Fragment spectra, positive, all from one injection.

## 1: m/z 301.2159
81.0705 → 17 C6H9+; 95.0859 → 21 C7H11+; 107.0859 → 16 C8H11+ loss of C12H18O2; 109.1015 → 50 C8H13+ loss of C12H16O2; 119.0859 → 16 C9H11+ loss of C11H18O2; 121.1015 → 15 C9H13+ loss of C11H16O2; 133.1011 → 42 C10H13+ loss of C10H16O2; 145.1010 → 21; 159.1160 → 20; 171.1169 → 25 C13H15+ loss of C7H14O2; 185.1326 → 19 C14H17+ loss of C6H12O2; 187.1117 → 15 C13H15O+ loss of C7H14O; 240.2324 → 39; 241.1593 → 23 C17H21O+ loss of C3H8O; 255.1748 → 16 C18H23O+ loss of C2H6O; 283.1694 → 21; 283.2062 → 25 C20H27O+ loss of H2O; 301.2162 → 100 precursor
Annotation?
The ion is C20H29O2+. Estimated probability 0.99. Eluted at 10.5 min.

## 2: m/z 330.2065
83.0498 → 7 C5H7O+; 157.1015 → 7 C12H13+ loss of C8H15NO3; 169.1012 → 10 C13H13+ loss of C7H15NO3; 171.1170 → 18 C13H15+ loss of C7H13NO3; 183.1166 → 8 C14H15+ loss of C6H13NO3; 185.1332 → 8 C14H17+ loss of C6H11NO3; 195.1173 → 8 C15H15+ loss of C5H13NO3; 211.1120 → 7 C15H15O+ loss of C5H13NO2; 213.1275 → 34 C15H17O+ loss of C5H11NO2; 229.1225 → 28 C15H17O2+ loss of C5H11NO; 235.1490 → 6 C18H19+ loss of C2H9NO3; 249.1644 → 16 C19H21+ loss of CH7NO3; 253.1592 → 16 C18H21O+ loss of C2H7NO2; 267.1746 → 13 C19H23O+ loss of CH5NO2; 295.1696 → 35 C20H23O2+ loss of H2O + NH3; 295.2221 → 7; 313.1799 → 100 C20H25O3+ loss of NH3; 330.2058 → 10 precursor
Annotation?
C20H28NO3+; most likely C20H24O3 as [M+NH4]+. No structure assigned. Estimated probability 0.86. Eluted at 9.5 min.

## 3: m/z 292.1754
93.0705 → 3; 95.0861 → 100 C7H11+ loss of C6H15NO6; 155.1067 → 10 C9H15O2+ loss of C4H11NO4; 215.1279 → 16 C11H19O4+ loss of C2H7NO2; 219.1745 → 37; 275.1282 → 2
Identity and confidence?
C13H26NO6+; most likely C13H22O6 as [M+NH4]+. No structure assigned. Estimated probability 0.97. Eluted at 7.9 min.

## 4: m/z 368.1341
243.1003 → 18; 258.1136 → 21 C15H16NO3+ loss of C2H6O5; 286.1087 → 20 C16H16NO4+ loss of CH6O4; 304.0826 → 18 C15H14NO6+ loss of C2H8O2; 304.1189 → 44 C16H18NO5+ loss of CH2O2 + H2O; 305.1065 → 30; 315.0898 → 19; 315.1213 → 18; 322.1300 → 50 C16H20NO6+ loss of CH2O2; 323.1204 → 22; 332.1147 → 49 C17H18NO6+ loss of 2 H2O; 333.0971 → 45 C17H17O7+ loss of H2O + NH3; 333.1393 → 27; 350.1236 → 100 C17H20NO7+ loss of H2O; 350.1611 → 25; 351.1139 → 80; 351.1519 → 47; 368.1354 → 95 precursor
What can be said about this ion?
The ion is C17H22NO8+. Estimated probability 0.98. Eluted at 2.7 min.

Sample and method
Source given for the study: environmental samples
MS platform: Q Exactive
Preparation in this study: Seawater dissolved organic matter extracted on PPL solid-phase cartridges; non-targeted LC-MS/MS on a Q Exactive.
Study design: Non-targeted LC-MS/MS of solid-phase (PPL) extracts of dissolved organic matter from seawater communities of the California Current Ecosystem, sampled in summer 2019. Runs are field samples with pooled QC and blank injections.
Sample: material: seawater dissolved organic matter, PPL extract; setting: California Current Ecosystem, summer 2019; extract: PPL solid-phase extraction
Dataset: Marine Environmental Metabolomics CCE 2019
